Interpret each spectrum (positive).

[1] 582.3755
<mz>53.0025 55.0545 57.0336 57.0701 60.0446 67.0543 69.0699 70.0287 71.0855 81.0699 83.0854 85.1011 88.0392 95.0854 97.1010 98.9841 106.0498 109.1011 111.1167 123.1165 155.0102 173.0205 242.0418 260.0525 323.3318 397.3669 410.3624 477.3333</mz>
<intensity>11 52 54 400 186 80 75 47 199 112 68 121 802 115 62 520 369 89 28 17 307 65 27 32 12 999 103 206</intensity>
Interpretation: [M+H]+ of LPS 22:0, C28H56NO9P. Estimated probability 0.95. Elutes at 5.6 min.
Peak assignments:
- 55.0545: C4H7+
- 57.0336: C3H5O+
- 57.0701: C4H9+
- 60.0446: C2H6NO+
- 67.0543: C5H7+
- 69.0699: C5H9+
- 70.0287: C3H4NO+
- 71.0855: C5H11+
- 81.0699: C6H9+
- 83.0854: C6H11+
- 85.1011: C6H13+
- 88.0392: C3H6NO2+
- 95.0854: C7H11+
- 97.1010: C7H13+
- 98.9841: H4O4P+
- 106.0498: C3H8NO3+
- 109.1011: C8H13+
- 155.0102: C3H8O5P+
- 173.0205: C3H10O6P+
- 397.3669: C25H49O3+ (loss of C3H8NO6P)
- 410.3624: C25H48NO3+ (loss of C3H9O6P)
- 477.3333: C25H50O6P+ (loss of C3H7NO3)

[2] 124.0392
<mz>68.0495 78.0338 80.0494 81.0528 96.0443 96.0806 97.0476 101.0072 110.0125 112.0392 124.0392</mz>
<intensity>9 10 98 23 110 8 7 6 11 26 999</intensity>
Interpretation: Ion formula C6H6NO2+; adduct and structure open. Class: Pyridines and derivatives. Estimated probability 1.00. Elutes at 6.5 min.
Peak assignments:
- 68.0495: C4H6N+ (loss of C2O2)
- 78.0338: C5H4N+ (loss of CH2O2)
- 80.0494: C5H6N+ (loss of CO2)
- 96.0443: C5H6NO+ (loss of CO)
- 124.0392: C6H6NO2+ (precursor)

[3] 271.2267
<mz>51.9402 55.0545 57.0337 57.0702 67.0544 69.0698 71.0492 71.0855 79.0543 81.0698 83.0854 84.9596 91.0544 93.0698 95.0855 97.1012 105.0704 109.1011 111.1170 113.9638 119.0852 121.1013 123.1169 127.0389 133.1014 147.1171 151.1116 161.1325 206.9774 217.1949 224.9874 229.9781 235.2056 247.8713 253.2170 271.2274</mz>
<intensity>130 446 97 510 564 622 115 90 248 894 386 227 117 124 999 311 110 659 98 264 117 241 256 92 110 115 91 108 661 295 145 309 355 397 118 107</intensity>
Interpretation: Ion formula C16H31O3+; adduct and structure open. Estimated probability 0.97. Elutes at 6.3 min.
Peak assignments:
- 55.0545: C4H7+
- 57.0337: C3H5O+
- 57.0702: C4H9+
- 67.0544: C5H7+
- 69.0698: C5H9+
- 71.0492: C4H7O+
- 71.0855: C5H11+
- 79.0543: C6H7+ (loss of C10H24O3)
- 81.0698: C6H9+ (loss of C10H22O3)
- 83.0854: C6H11+ (loss of C10H20O3)
- 91.0544: C7H7+ (loss of C9H24O3)
- 93.0698: C7H9+ (loss of C9H22O3)
- 95.0855: C7H11+ (loss of C9H20O3)
- 97.1012: C7H13+ (loss of C9H18O3)
- 105.0704: C8H9+ (loss of C8H22O3)
- 109.1011: C8H13+ (loss of C8H18O3)
- 111.1170: C8H15+ (loss of C8H16O3)
- 119.0852: C9H11+ (loss of C7H20O3)
- 121.1013: C9H13+ (loss of C7H18O3)
- 123.1169: C9H15+ (loss of C7H16O3)
- 133.1014: C10H13+ (loss of C6H18O3)
- 147.1171: C11H15+ (loss of C5H16O3)
- 217.1949: C16H25+ (loss of 3 H2O)
- 235.2056: C16H27O+ (loss of 2 H2O)
- 271.2274: C16H31O3+ (precursor)

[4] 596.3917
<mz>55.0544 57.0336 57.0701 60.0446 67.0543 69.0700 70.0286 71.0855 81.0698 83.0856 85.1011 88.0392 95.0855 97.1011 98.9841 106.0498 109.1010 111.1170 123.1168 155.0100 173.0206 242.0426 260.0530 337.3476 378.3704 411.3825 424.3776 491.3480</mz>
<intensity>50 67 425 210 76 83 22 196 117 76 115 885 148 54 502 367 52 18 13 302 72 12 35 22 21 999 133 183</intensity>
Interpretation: [M+H]+ of LPS 23:0, C29H58NO9P. Estimated probability 0.94. Elutes at 5.6 min.
Peak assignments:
- 55.0544: C4H7+
- 57.0336: C3H5O+
- 57.0701: C4H9+
- 60.0446: C2H6NO+
- 67.0543: C5H7+
- 69.0700: C5H9+
- 71.0855: C5H11+
- 81.0698: C6H9+
- 83.0856: C6H11+
- 85.1011: C6H13+
- 88.0392: C3H6NO2+
- 95.0855: C7H11+
- 97.1011: C7H13+
- 98.9841: H4O4P+
- 106.0498: C3H8NO3+
- 109.1010: C8H13+
- 155.0100: C3H8O5P+
- 173.0206: C3H10O6P+
- 411.3825: C26H51O3+ (loss of C3H8NO6P)
- 424.3776: C26H50NO3+ (loss of C3H9O6P)
- 491.3480: C26H52O6P+ (loss of C3H7NO3)

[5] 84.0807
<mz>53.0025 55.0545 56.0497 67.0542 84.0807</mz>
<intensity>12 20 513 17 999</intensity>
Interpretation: Ion formula C5H10N+; adduct and structure open. Estimated probability 1.00. Elutes at 6.6 min.
Peak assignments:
- 56.0497: C3H6N+ (loss of C2H4)
- 84.0807: C5H10N+ (precursor)
Candidates, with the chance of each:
- Prolinol, OCC1CCCN1 as [M+H-H2O]+ 21%
- piperidin-3-ol, OC1CCCNC1 as [M+H-H2O]+ 10%
- Tetrahydropyridine, C1=CNCCC1 as [M+H]+ 5%
- other 64%

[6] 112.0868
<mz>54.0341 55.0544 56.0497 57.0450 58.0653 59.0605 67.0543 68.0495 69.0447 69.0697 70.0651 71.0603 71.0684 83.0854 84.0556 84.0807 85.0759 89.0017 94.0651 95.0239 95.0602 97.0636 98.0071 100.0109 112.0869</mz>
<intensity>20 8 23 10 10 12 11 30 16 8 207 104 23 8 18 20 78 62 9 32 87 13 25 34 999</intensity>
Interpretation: Ion formula C5H10N3+; adduct and structure open. Estimated probability 1.00. Elutes at 5.6 min.
Peak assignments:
- 54.0341: C3H4N+ (loss of C2H6N2)
- 56.0497: C3H6N+ (loss of C2H4N2)
- 57.0450: C2H5N2+ (loss of C3H5N)
- 58.0653: C3H8N+ (loss of C2H2N2)
- 59.0605: C2H7N2+ (loss of C3H3N)
- 68.0495: C4H6N+ (loss of CH4N2)
- 69.0447: C3H5N2+ (loss of C2H5N)
- 70.0651: C4H8N+ (loss of CH2N2)
- 71.0603: C3H7N2+ (loss of C2H3N)
- 84.0556: C3H6N3+ (loss of C2H4)
- 85.0759: C4H9N2+ (loss of HCN)
- 95.0602: C5H7N2+ (loss of NH3)
- 112.0869: C5H10N3+ (precursor)

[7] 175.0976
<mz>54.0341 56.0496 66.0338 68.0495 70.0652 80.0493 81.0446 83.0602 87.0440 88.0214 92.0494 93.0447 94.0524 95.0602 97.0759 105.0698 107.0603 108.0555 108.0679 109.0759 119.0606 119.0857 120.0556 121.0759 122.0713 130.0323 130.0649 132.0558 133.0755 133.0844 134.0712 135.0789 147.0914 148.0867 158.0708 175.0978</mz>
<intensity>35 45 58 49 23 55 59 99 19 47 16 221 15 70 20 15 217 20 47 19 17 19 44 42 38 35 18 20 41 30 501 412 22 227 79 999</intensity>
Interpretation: Ion formula C9H11N4+; adduct and structure open. Estimated probability 0.99. Elutes at 5.3 min.
Peak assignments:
- 54.0341: C3H4N+ (loss of C6H7N3)
- 56.0496: C3H6N+ (loss of C6H5N3)
- 66.0338: C4H4N+ (loss of C5H7N3)
- 68.0495: C4H6N+ (loss of C5H5N3)
- 70.0652: C4H8N+ (loss of C5H3N3)
- 80.0493: C5H6N+ (loss of C4H5N3)
- 81.0446: C4H5N2+ (loss of C5H6N2)
- 83.0602: C4H7N2+ (loss of C5H4N2)
- 93.0447: C5H5N2+ (loss of C4H6N2)
- 95.0602: C5H7N2+ (loss of C4H4N2)
- 107.0603: C6H7N2+ (loss of C3H4N2)
- 120.0556: C6H6N3+ (loss of C3H5N)
- 121.0759: C7H9N2+ (loss of C2H2N2)
- 122.0713: C6H8N3+ (loss of C3H3N)
- 132.0558: C7H6N3+ (loss of C2H5N)
- 133.0755: C8H9N2+ (loss of CH2N2)
- 134.0712: C7H8N3+ (loss of C2H3N)
- 135.0789: C7H9N3+•
- 148.0867: C8H10N3+ (loss of HCN)
- 158.0708: C9H8N3+ (loss of NH3)
- 175.0978: C9H11N4+ (precursor)

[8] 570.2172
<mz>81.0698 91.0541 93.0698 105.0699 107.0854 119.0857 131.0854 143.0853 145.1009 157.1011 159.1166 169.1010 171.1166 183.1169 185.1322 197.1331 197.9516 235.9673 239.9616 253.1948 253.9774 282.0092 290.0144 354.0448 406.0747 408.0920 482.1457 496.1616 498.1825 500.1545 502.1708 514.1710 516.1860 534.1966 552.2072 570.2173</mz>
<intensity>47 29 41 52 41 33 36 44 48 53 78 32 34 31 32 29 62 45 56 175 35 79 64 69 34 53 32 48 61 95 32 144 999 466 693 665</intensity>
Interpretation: The ion is best explained as C26H36NO13+. Elutes at 6.2 min.
Peak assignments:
- 81.0698: C6H9+
- 93.0698: C7H9+
- 105.0699: C8H9+
- 107.0854: C8H11+
- 143.0853: C11H11+
- 145.1009: C11H13+
- 157.1011: C12H13+
- 159.1166: C12H15+
- 197.9516: C2NO10+
- 239.9616: C4H2NO11+
- 253.1948: C19H25+
- 282.0092: C7H8NO11+
- 290.0144: C9H8NO10+
- 354.0448: C14H12NO10+
- 408.0920: C18H18NO10+ (loss of C8H18O3)
- 500.1545: C25H26NO10+ (loss of CH10O3)
- 516.1860: C26H30NO10+ (loss of 3 H2O)
- 534.1966: C26H32NO11+ (loss of 2 H2O)
- 552.2072: C26H34NO12+ (loss of H2O)
- 570.2173: C26H36NO13+ (precursor)

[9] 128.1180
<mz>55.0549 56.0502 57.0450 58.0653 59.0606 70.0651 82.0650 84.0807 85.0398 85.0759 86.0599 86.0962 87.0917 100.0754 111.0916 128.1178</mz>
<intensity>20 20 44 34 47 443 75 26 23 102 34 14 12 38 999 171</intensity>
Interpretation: Likely formula C6H13N3 ([M+H]+, ion C6H14N3+). Estimated probability 0.91. Elutes at 5.4 min.
Peak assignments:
- 57.0450: C2H5N2+ (loss of C4H9N)
- 59.0606: C2H7N2+ (loss of C4H7N)
- 70.0651: C4H8N+ (loss of C2H6N2)
- 82.0650: C5H8N+ (loss of CH6N2)
- 85.0759: C4H9N2+ (loss of C2H5N)
- 111.0916: C6H11N2+ (loss of NH3)
- 128.1178: C6H14N3+ (precursor)
Candidates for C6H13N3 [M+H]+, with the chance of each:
- 2-(2-methyl-4,5-dihydroimidazol-1-yl)ethanamine, CC1=NCCN1CCN 23%
- (2-methyl-1,4,5,6-tetrahydropyrimidin-6-yl)methanamine, CC1=NCCC(CN)N1 6%
- 2,6-dimethyl-1,4,5,6-tetrahydropyrimidin-4-amine, CC1=NC(N)CC(C)N1 4%
- other 67%

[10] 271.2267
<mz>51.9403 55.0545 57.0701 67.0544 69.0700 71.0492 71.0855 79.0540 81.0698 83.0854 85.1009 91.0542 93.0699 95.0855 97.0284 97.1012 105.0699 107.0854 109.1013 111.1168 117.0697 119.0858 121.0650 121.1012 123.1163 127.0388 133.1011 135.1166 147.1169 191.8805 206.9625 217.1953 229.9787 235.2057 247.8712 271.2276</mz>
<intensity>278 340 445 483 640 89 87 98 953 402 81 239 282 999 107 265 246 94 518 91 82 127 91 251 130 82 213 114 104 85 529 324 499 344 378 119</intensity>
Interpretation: Level 3: related to the [M+H]+ ion of 8-hydroxy-8-(3-octyloxiran-2-yl)octanoic acid, CCCCCCCCC1OC1C(O)CCCCCCC(=O)O, with -C2H4O (-44.0262 Da). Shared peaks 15, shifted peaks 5. So [M+H]+ of C16H30O3. Treat the relationship as a lead only. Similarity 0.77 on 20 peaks. Elutes at 5.9 min.
Peak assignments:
- 55.0545: C4H7+
- 57.0701: C4H9+
- 67.0544: C5H7+
- 69.0700: C5H9+
- 71.0855: C5H11+
- 81.0698: C6H9+ (loss of C10H22O3)
- 83.0854: C6H11+ (loss of C10H20O3)
- 93.0699: C7H9+ (loss of C9H22O3)
- 95.0855: C7H11+ (loss of C9H20O3)
- 97.1012: C7H13+ (loss of C9H18O3)
- 105.0699: C8H9+ (loss of C8H22O3)
- 107.0854: C8H11+ (loss of C8H20O3)
- 109.1013: C8H13+ (loss of C8H18O3)
- 111.1168: C8H15+ (loss of C8H16O3)
- 121.1012: C9H13+ (loss of C7H18O3)
- 123.1163: C9H15+ (loss of C7H16O3)
- 133.1011: C10H13+ (loss of C6H18O3)
- 135.1166: C10H15+ (loss of C6H16O3)
- 217.1953: C16H25+ (loss of 3 H2O)
- 235.2057: C16H27O+ (loss of 2 H2O)
- 271.2276: C16H31O3+ (precursor)

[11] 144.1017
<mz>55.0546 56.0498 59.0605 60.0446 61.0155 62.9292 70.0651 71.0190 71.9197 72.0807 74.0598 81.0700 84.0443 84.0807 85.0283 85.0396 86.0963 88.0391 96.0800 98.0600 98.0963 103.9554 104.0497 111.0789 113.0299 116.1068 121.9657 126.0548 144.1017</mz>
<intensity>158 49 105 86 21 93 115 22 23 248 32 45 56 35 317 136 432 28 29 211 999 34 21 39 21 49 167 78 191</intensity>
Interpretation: Ion formula C7H14NO2+; adduct and structure open. Estimated probability 1.00. Elutes at 5.5 min.
Peak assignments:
- 55.0546: C4H7+ (loss of C3H7NO2)
- 56.0498: C3H6N+ (loss of C4H8O2)
- 60.0446: C2H6NO+ (loss of C5H8O)
- 70.0651: C4H8N+ (loss of C3H6O2)
- 72.0807: C4H10N+ (loss of C3H4O2)
- 81.0700: C6H9+ (loss of CH5NO2)
- 84.0443: C4H6NO+ (loss of C3H8O)
- 85.0283: C4H5O2+ (loss of C3H9N)
- 86.0963: C5H12N+ (loss of C2H2O2)
- 98.0600: C5H8NO+ (loss of C2H6O)
- 98.0963: C6H12N+ (loss of CH2O2)
- 116.1068: C6H14NO+ (loss of CO)
- 144.1017: C7H14NO2+ (precursor)

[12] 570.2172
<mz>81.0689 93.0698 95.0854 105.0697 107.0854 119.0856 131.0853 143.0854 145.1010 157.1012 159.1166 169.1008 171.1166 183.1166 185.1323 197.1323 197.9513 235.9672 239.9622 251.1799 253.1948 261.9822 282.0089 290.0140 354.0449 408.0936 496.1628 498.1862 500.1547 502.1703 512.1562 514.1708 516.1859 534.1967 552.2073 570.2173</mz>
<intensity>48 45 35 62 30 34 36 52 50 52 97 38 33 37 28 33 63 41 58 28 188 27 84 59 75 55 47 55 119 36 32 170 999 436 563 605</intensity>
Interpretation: Level 4: C26H36NO13+. Elutes at 5.8 min.
Peak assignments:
- 81.0689: C6H9+
- 93.0698: C7H9+
- 105.0697: C8H9+
- 143.0854: C11H11+
- 145.1010: C11H13+
- 157.1012: C12H13+
- 159.1166: C12H15+
- 197.9513: C2NO10+
- 239.9622: C4H2NO11+
- 253.1948: C19H25+
- 282.0089: C7H8NO11+
- 290.0140: C9H8NO10+
- 354.0449: C14H12NO10+
- 408.0936: C18H18NO10+ (loss of C8H18O3)
- 500.1547: C25H26NO10+ (loss of CH10O3)
- 516.1859: C26H30NO10+ (loss of 3 H2O)
- 534.1967: C26H32NO11+ (loss of 2 H2O)
- 552.2073: C26H34NO12+ (loss of H2O)
- 570.2173: C26H36NO13+ (precursor)

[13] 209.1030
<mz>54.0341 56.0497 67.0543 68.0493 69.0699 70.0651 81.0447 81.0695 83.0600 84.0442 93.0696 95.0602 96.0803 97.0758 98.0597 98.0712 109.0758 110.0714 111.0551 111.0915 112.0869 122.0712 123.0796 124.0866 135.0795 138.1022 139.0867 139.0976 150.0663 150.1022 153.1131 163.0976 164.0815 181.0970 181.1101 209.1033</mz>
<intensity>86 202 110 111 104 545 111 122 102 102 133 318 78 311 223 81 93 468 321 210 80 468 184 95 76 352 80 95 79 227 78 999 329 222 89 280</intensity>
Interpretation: Ion formula C9H13N4O2+; adduct and structure open. Estimated probability 0.99. Elutes at 5.3 min.
Peak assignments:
- 54.0341: C3H4N+ (loss of C6H9N3O2)
- 56.0497: C3H6N+ (loss of C6H7N3O2)
- 67.0543: C5H7+ (loss of C4H6N4O2)
- 68.0493: C4H6N+ (loss of C5H7N3O2)
- 69.0699: C5H9+ (loss of C4H4N4O2)
- 70.0651: C4H8N+ (loss of C5H5N3O2)
- 81.0447: C4H5N2+ (loss of C5H8N2O2)
- 81.0695: C6H9+ (loss of C3H4N4O2)
- 83.0600: C4H7N2+ (loss of C5H6N2O2)
- 84.0442: C4H6NO+ (loss of C5H7N3O)
- 93.0696: C7H9+ (loss of C2H4N4O2)
- 95.0602: C5H7N2+ (loss of C4H6N2O2)
- 96.0803: C6H10N+ (loss of C3H3N3O2)
- 97.0758: C5H9N2+ (loss of C4H4N2O2)
- 98.0597: C5H8NO+ (loss of C4H5N3O)
- 98.0712: C4H8N3+ (loss of C5H5NO2)
- 109.0758: C6H9N2+ (loss of C3H4N2O2)
- 110.0714: C5H8N3+ (loss of C4H5NO2)
- 111.0551: C5H7N2O+ (loss of C4H6N2O)
- 111.0915: C6H11N2+ (loss of C3H2N2O2)
- 112.0869: C5H10N3+ (loss of C4H3NO2)
- 122.0712: C6H8N3+ (loss of C3H5NO2)
- 124.0866: C6H10N3+ (loss of C3H3NO2)
- 138.1022: C7H12N3+ (loss of C2HNO2)
- 139.0867: C7H11N2O+ (loss of C2H2N2O)
- 139.0976: C6H11N4+ (loss of C3H2O2)
- 150.0663: C7H8N3O+ (loss of C2H5NO)
- 150.1022: C8H12N3+ (loss of CHNO2)
- 153.1131: C7H13N4+ (loss of C2O2)
- 163.0976: C8H11N4+ (loss of CH2O2)
- 164.0815: C8H10N3O+ (loss of CH3NO)
- 209.1033: C9H13N4O2+ (precursor)
Candidates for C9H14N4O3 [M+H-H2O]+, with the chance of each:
- Carnosine, NCCC(=O)NC(Cc1cnc[nH]1)C(=O)O 22%
- other 78%

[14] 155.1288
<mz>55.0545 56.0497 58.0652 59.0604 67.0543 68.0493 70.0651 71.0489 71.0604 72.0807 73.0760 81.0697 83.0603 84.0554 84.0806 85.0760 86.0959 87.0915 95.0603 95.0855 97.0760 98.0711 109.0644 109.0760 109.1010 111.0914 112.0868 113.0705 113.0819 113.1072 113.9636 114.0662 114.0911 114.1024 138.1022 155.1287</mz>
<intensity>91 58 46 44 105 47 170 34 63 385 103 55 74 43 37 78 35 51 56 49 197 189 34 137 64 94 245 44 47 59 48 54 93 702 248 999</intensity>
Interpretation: Ion formula C7H15N4+; adduct and structure open. Estimated probability 1.00. Elutes at 5.3 min.
Peak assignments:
- 55.0545: C4H7+ (loss of C3H8N4)
- 56.0497: C3H6N+ (loss of C4H9N3)
- 58.0652: C3H8N+ (loss of C4H7N3)
- 59.0604: C2H7N2+ (loss of C5H8N2)
- 67.0543: C5H7+ (loss of C2H8N4)
- 68.0493: C4H6N+ (loss of C3H9N3)
- 70.0651: C4H8N+ (loss of C3H7N3)
- 71.0604: C3H7N2+ (loss of C4H8N2)
- 72.0807: C4H10N+ (loss of C3H5N3)
- 73.0760: C3H9N2+ (loss of C4H6N2)
- 83.0603: C4H7N2+ (loss of C3H8N2)
- 84.0554: C3H6N3+ (loss of C4H9N)
- 84.0806: C5H10N+ (loss of C2H5N3)
- 85.0760: C4H9N2+ (loss of C3H6N2)
- 86.0959: C5H12N+ (loss of C2H3N3)
- 87.0915: C4H11N2+ (loss of C3H4N2)
- 95.0603: C5H7N2+ (loss of C2H8N2)
- 97.0760: C5H9N2+ (loss of C2H6N2)
- 98.0711: C4H8N3+ (loss of C3H7N)
- 109.0760: C6H9N2+ (loss of CH6N2)
- 111.0914: C6H11N2+ (loss of CH4N2)
- 112.0868: C5H10N3+ (loss of C2H5N)
- 113.0819: C4H9N4+ (loss of C3H6)
- 113.1072: C6H13N2+ (loss of CH2N2)
- 114.1024: C5H12N3+ (loss of C2H3N)
- 138.1022: C7H12N3+ (loss of NH3)
- 155.1287: C7H15N4+ (precursor)

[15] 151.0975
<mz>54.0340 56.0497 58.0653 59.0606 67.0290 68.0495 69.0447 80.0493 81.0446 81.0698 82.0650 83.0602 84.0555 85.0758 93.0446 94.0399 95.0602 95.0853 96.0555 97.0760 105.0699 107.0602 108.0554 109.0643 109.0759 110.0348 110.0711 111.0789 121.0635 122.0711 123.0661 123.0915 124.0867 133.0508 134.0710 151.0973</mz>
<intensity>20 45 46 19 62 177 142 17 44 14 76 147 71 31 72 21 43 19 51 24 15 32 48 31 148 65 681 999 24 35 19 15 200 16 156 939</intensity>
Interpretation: Ion formula C7H11N4+; adduct and structure open. Estimated probability 0.99. Elutes at 5.3 min.
Peak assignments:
- 56.0497: C3H6N+ (loss of C4H5N3)
- 58.0653: C3H8N+ (loss of C4H3N3)
- 67.0290: C3H3N2+ (loss of C4H8N2)
- 68.0495: C4H6N+ (loss of C3H5N3)
- 69.0447: C3H5N2+ (loss of C4H6N2)
- 81.0446: C4H5N2+ (loss of C3H6N2)
- 82.0650: C5H8N+ (loss of C2H3N3)
- 83.0602: C4H7N2+ (loss of C3H4N2)
- 84.0555: C3H6N3+ (loss of C4H5N)
- 93.0446: C5H5N2+ (loss of C2H6N2)
- 95.0602: C5H7N2+ (loss of C2H4N2)
- 96.0555: C4H6N3+ (loss of C3H5N)
- 108.0554: C5H6N3+ (loss of C2H5N)
- 109.0759: C6H9N2+ (loss of CH2N2)
- 110.0711: C5H8N3+ (loss of C2H3N)
- 124.0867: C6H10N3+ (loss of HCN)
- 134.0710: C7H8N3+ (loss of NH3)
- 151.0973: C7H11N4+ (precursor)

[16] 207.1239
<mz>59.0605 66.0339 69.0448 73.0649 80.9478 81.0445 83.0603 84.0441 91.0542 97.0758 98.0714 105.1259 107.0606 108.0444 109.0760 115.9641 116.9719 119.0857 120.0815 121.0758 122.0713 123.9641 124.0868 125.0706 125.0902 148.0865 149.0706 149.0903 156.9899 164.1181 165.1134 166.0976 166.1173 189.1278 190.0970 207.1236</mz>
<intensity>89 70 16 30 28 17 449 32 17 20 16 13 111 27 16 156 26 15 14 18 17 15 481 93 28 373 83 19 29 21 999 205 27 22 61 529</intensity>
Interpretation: Likely formula C10H14N4O ([M+H]+, ion C10H15N4O+). Estimated probability 0.95. Elutes at 5.5 min.
Peak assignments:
- 59.0605: C2H7N2+ (loss of C8H8N2O)
- 66.0339: C4H4N+ (loss of C6H11N3O)
- 83.0603: C4H7N2+ (loss of C6H8N2O)
- 107.0606: C6H7N2+ (loss of C4H8N2O)
- 124.0868: C6H10N3+ (loss of C4H5NO)
- 125.0706: C6H9N2O+ (loss of C4H6N2)
- 148.0865: C8H10N3+ (loss of C2H5NO)
- 149.0706: C8H9N2O+ (loss of C2H6N2)
- 165.1134: C8H13N4+ (loss of C2H2O)
- 166.0976: C8H12N3O+ (loss of C2H3N)
- 190.0970: C10H12N3O+ (loss of NH3)
- 207.1236: C10H15N4O+ (precursor)

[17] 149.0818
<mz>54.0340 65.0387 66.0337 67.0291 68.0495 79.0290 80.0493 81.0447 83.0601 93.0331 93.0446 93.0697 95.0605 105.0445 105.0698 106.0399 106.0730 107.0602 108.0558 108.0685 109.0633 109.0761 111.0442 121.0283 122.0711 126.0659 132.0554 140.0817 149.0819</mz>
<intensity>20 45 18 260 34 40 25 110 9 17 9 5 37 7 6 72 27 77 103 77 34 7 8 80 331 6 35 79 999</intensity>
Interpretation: Ion formula C7H9N4+; adduct and structure open. Estimated probability 1.00. Elutes at 5.3 min.
Peak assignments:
- 54.0340: C3H4N+ (loss of C4H5N3)
- 65.0387: C5H5+ (loss of C2H4N4)
- 66.0337: C4H4N+ (loss of C3H5N3)
- 67.0291: C3H3N2+ (loss of C4H6N2)
- 68.0495: C4H6N+ (loss of C3H3N3)
- 79.0290: C4H3N2+ (loss of C3H6N2)
- 80.0493: C5H6N+ (loss of C2H3N3)
- 81.0447: C4H5N2+ (loss of C3H4N2)
- 95.0605: C5H7N2+ (loss of C2H2N2)
- 106.0399: C5H4N3+ (loss of C2H5N)
- 107.0602: C6H7N2+ (loss of CH2N2)
- 108.0558: C5H6N3+ (loss of C2H3N)
- 108.0685: C6H8N2+•
- 109.0633: C5H7N3+•
- 122.0711: C6H8N3+ (loss of HCN)
- 132.0554: C7H6N3+ (loss of NH3)
- 149.0819: C7H9N4+ (precursor)

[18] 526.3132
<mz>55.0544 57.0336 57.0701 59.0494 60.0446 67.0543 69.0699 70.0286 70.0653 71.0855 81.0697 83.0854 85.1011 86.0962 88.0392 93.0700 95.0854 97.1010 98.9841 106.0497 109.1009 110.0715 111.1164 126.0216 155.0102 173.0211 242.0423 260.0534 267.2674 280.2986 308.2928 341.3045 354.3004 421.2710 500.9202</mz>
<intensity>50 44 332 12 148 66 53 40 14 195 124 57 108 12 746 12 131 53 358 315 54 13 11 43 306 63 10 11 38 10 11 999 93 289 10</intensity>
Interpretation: [M+H]+ of LPS 18:0, C24H48NO9P. Estimated probability 0.95. Elutes at 5.6 min.
Peak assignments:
- 55.0544: C4H7+
- 57.0336: C3H5O+
- 57.0701: C4H9+
- 60.0446: C2H6NO+
- 67.0543: C5H7+
- 69.0699: C5H9+
- 71.0855: C5H11+
- 81.0697: C6H9+
- 83.0854: C6H11+
- 85.1011: C6H13+
- 88.0392: C3H6NO2+
- 95.0854: C7H11+
- 97.1010: C7H13+
- 98.9841: H4O4P+
- 106.0497: C3H8NO3+
- 109.1009: C8H13+
- 155.0102: C3H8O5P+
- 173.0211: C3H10O6P+
- 341.3045: C21H41O3+ (loss of C3H8NO6P)
- 354.3004: C21H40NO3+ (loss of C3H9O6P)
- 421.2710: C21H42O6P+ (loss of C3H7NO3)

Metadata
Species: Mus musculus
Instrument: Q Exactive
Study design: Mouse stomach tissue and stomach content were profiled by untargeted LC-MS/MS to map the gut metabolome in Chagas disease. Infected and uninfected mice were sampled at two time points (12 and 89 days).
Material: stomach tissue
Method: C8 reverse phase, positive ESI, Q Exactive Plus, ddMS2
Title: Mice GIMap Stomach Positive
